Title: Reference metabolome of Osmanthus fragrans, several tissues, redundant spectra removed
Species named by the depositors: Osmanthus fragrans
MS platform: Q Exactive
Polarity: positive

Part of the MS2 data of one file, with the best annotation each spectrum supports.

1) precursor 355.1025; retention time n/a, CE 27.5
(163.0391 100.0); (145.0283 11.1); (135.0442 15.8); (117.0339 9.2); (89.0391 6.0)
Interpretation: [M+H]+ of Chlorogenic Acid (C16H18O9); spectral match. O=C(C=Cc1ccc(O)c(O)c1)OC1CC(O)(C(=O)O)CC(O)C1O The isomer Cryptochlorogenic acid (O=C(C=Cc1ccc(O)c(O)c1)OC1C(O)CC(O)(C(=O)O)CC1O) fits about as well.
Peak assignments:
89.0391: C7H5+
117.0339: C8H5O+
135.0442: C8H7O2+
145.0283: C9H5O2+
163.0391: C9H7O3+

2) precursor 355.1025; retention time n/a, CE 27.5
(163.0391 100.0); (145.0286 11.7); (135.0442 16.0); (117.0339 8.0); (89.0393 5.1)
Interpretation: Level 2: Chlorogenic Acid | C16H18O9 | [M+H]+ | O=C(C=Cc1ccc(O)c(O)c1)OC1CC(O)(C(=O)O)CC(O)C1O Ambiguous: Cryptochlorogenic acid (O=C(C=Cc1ccc(O)c(O)c1)OC1C(O)CC(O)(C(=O)O)CC1O) fits too. Compound class: Organic oxygen compounds / Organooxygen compounds.
Peak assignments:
89.0393: C7H5+
117.0339: C8H5O+
135.0442: C8H7O2+
145.0286: C9H5O2+
163.0391: C9H7O3+

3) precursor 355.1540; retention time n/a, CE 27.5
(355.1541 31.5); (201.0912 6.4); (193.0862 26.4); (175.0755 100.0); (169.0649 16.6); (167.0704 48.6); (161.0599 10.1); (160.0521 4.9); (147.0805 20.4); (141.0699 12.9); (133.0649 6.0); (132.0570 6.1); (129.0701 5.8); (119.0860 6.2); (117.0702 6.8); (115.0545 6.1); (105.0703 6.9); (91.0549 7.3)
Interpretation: The ion is C21H23O5+.
Peak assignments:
91.0549: C7H7+
105.0703: C8H9+
115.0545: C9H7+
117.0702: C9H9+
119.0860: C9H11+
129.0701: C10H9+
133.0649: C9H9O+
141.0699: C11H9+
147.0805: C10H11O+
161.0599: C10H9O2+
167.0704: C9H11O3+
169.0649: C12H9O+
175.0755: C11H11O2+
193.0862: C11H13O3+
201.0912: C13H13O2+
355.1541: precursor

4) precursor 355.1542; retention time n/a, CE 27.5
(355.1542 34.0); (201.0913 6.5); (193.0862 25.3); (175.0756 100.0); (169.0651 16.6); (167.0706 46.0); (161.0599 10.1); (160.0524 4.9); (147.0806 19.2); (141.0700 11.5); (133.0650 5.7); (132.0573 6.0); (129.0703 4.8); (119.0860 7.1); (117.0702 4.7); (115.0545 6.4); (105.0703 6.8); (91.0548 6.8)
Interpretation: The ion is C21H23O5+.
Peak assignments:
91.0548: C7H7+
105.0703: C8H9+
115.0545: C9H7+
117.0702: C9H9+
119.0860: C9H11+
129.0703: C10H9+
133.0650: C9H9O+
141.0700: C11H9+
147.0806: C10H11O+
161.0599: C10H9O2+
167.0706: C9H11O3+
169.0651: C12H9O+
175.0756: C11H11O2+
193.0862: C11H13O3+
201.0913: C13H13O2+
355.1542: precursor

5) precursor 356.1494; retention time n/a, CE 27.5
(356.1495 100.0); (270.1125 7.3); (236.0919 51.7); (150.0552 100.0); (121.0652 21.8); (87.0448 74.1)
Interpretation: The ion is C20H22NO5+.
Peak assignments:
87.0448: C4H7O2+
121.0652: C8H9O+
150.0552: C8H8NO2+
236.0919: C12H14NO4+
270.1125: C16H16NO3+ loss of C4H6O2
356.1495: precursor
